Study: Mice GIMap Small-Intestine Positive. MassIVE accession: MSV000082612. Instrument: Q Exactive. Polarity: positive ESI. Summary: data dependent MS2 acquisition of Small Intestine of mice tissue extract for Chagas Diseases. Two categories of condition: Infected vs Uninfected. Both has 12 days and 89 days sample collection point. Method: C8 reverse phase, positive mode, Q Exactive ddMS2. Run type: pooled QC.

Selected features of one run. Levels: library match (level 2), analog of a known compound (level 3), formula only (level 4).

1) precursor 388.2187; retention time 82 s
top, 50-100% | 84.0444 [C4H6NO+]
high, 15-50% | 86.0964 [C5H12N+]	240.0979 [C10H14N3O4+]	370.2083 [C16H28N5O5+]	129.0658 [C5H9N2O2+]	83.0604 [C4H7N2+]	72.0808 [C4H10N+]	128.0818 [C5H10N3O+]	84.0808 [C5H10N+]	132.1019 [C6H14NO2+]
Assignment: Likely formula C16H29N5O6 ([M+H]+, ion C16H30N5O6+). Likely class: Polypeptides. Estimated probability 1.00.
Chance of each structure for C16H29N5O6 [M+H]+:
- Gln-Gln-Leu, CC(C)CC(NC(=O)C(CCC(N)=O)NC(=O)C(N)CCC(N)=O)C(=O)O 0.43
- Gln-Gln-Ile, CCC(C)C(NC(=O)C(CCC(N)=O)NC(=O)C(N)CCC(N)=O)C(=O)O 0.10
- other 0.47

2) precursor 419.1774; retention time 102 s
top, 50-100% | 86.0965 [C5H12N+]	127.0503 [C5H7N2O2+]
high, 15-50% | 88.0394 [C3H6NO2+]	247.1293 [C10H19N2O5+]	288.0824 [C10H14N3O7+]	74.0601 [C3H8NO+]	132.1021 [C6H14NO2+]	173.0562 [C6H9N2O4+]	70.0653 [C4H8N+]	72.0809 [C4H10N+]
Assignment: Likely formula C16H26N4O9 ([M+H]+, ion C16H27N4O9+). Estimated probability 0.99.
Chance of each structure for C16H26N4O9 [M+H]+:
- CCC(C)C(NC(=O)C(CC(=O)O)NC(=O)C(CC(=O)O)NC(=O)CN)C(=O)O (in silico) 0.08
- CC(C)CC(NC(=O)C(CC(=O)O)NC(=O)C(CC(=O)O)NC(=O)CN)C(=O)O (in silico) 0.06
- other 0.86

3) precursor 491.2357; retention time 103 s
top, 50-100% | 86.0965 [C5H12N+]
high, 15-50% | 84.0445 [C4H6NO+]	261.1441 [C11H21N2O5+]
mid, 4-15% | 102.0551 [C4H8NO2+]	140.0706 [C7H10NO2+]	69.0700 [C5H9+]	326.1715 [C15H24N3O5+]	213.0871 [C9H13N2O4+]	231.0974 [C9H15N2O5+]	74.0601 [C3H8NO+]
Assignment: Likely formula C20H34N4O10 ([M+H]+, ion C20H35N4O10+). Estimated probability 0.99.

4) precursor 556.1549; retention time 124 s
top, 50-100% | 136.0618 [C5H6N5+]
high, 15-50% | 81.0335 [C5H5O+]
mid, 4-15% | 70.0652 [C4H8N+]	110.0713 [C5H8N3+]	84.0808 [C5H10N+]	127.0503 [C5H7N2O2+]
low, 0-4% | 129.1022	84.0445	86.0963	225.0865
Assignment: The ion is C20H27N7O10P+. Estimated probability 0.97.

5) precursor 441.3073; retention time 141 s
top, 50-100% | 70.0652 [C4H8N+]	229.1546 [C11H21N2O3+]	86.0964 [C5H12N+]
high, 15-50% | 72.0808 [C4H10N+]
mid, 4-15% | 213.1598	185.1649 [C10H21N2O+]	215.1390 [C10H19N2O3+]	116.0706 [C5H10NO2+]	120.0807	110.0713
Assignment: Level 3: related to the [M+H]+ ion of diprotin A, CCC(C)C(N)C(=O)N1CCCC1C(=O)NC(C(=O)O)C(C)CC, with +C5H9NO (+99.0684 Da). Likely C22H40N4O5, observed as [M+H]+. The scaffold is a hypothesis.

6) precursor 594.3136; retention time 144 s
top, 50-100% | 120.0807 [C8H10N+]
high, 15-50% | 72.0808 [C4H10N+]	70.0652 [C4H8N+]	86.0964 [C5H12N+]
mid, 4-15% | 207.1127 [C11H15N2O2+]	277.1181 [C14H17N2O4+]	84.0444 [C4H6NO+]	243.1338 [C11H19N2O4+]	316.1657 [C17H22N3O3+]	110.0713 [C5H8N3+]
Assignment: Likely formula C28H43N5O9 ([M+H]+, ion C28H44N5O9+). Likely class: Carboxylic acids and derivatives. Estimated probability 0.97.

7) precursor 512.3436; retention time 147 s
top, 50-100% | 70.0652 [C4H8N+]	229.1547 [C11H21N2O3+]	86.0964 [C5H12N+]
high, 15-50% | 143.1179 [C7H15N2O+]
mid, 4-15% | 72.0808 [C4H10N+]	342.2387 [C17H32N3O4+]	183.1493 [C10H19N2O+]	171.1128 [C8H15N2O2+]	110.0713 [C5H8N3+]	284.1971 [C14H26N3O3+]
Assignment: Likely formula C25H45N5O6 ([M+H]+, ion C25H46N5O6+). Estimated probability 0.96.

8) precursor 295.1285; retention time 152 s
top, 50-100% | 120.0808 [C8H10N+]
high, 15-50% | 166.0862 [C9H12NO2+]	84.0444 [C4H6NO+]	277.2163
mid, 4-15% | 136.0757	67.0544	81.0699	93.0699 [C7H9+]	95.0855	79.0542 [C6H7+]
Assignment: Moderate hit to Glutamylphenylalanine, NC(CCC(=O)NC(Cc1ccccc1)C(=O)O)C(=O)O; C14H18N2O5 as [M+H]+. The formula is firmer than the structure.

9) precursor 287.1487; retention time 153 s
top, 50-100% | 113.0597 [C6H9O2+]
high, 15-50% | 156.0114
mid, 4-15% | 69.0336 [C4H5O+]	108.0443	86.0965	146.0600	188.0702	92.0495	70.0652
low, 0-4% | 68.0496
Assignment: The ion is C14H23O6+. This ion alone may not settle the call. Estimated probability 0.91.

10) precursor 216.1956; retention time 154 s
top, 50-100% | 163.1480 [C12H19+]	55.0546 [C4H7+]	83.0856 [C6H11+]	69.0700 [C5H9+]	86.0964	81.0700 [C6H9+]	181.1588 [C12H21O+]	72.0807 [C4H10N+]	97.1009 [C7H13+]
high, 15-50% | 198.1857 [C12H24NO+]
Assignment: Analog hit: 12-Hydroxy lauric acid | O=C(O)CCCCCCCCCCCO | [M+H]+ | delta -0.9840 | +HN -O. That gives C12H25NO2 ([M+H]+). The link is tentative.

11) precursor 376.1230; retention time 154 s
top, 50-100% | 70.0652 [C4H8N+]
high, 15-50% | 376.1242 [C15H22NO10+ (precursor)]	316.1024 [C13H18NO8+]	196.0606 [C9H10NO4+]	179.0338 [C9H7O4+]	182.0450 [C8H8NO4+]	86.0964 [C5H12N+]	150.0550 [C8H8NO2+]	151.0389 [C8H7O3+]	178.0500 [C9H8NO3+]
Assignment: The ion is C15H22NO10+. Estimated probability 1.00.

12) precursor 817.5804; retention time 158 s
top, 50-100% | 355.2629 [C24H35O2+]	373.2734 [C24H37O3+]
high, 15-50% | 159.1168 [C12H15+]	391.2838	105.0699 [C8H9+]	81.0699 [C6H9+]	133.1012 [C10H13+]	147.1167 [C11H15+]	145.1011 [C11H13+]	107.0855 [C8H11+]
Assignment: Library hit: cholic acid; C24H40O5; [2M+H]+; CC(CCC(=O)O)C1CCC2C3C(O)CC4CC(O)CCC4(C)C3CC(O)C12C. Ambiguous: Muricholic acid (CC(CCC(=O)O)C1CCC2C3C(O)C(O)C4CC(O)CCC4(C)C3CCC12C) fits too.
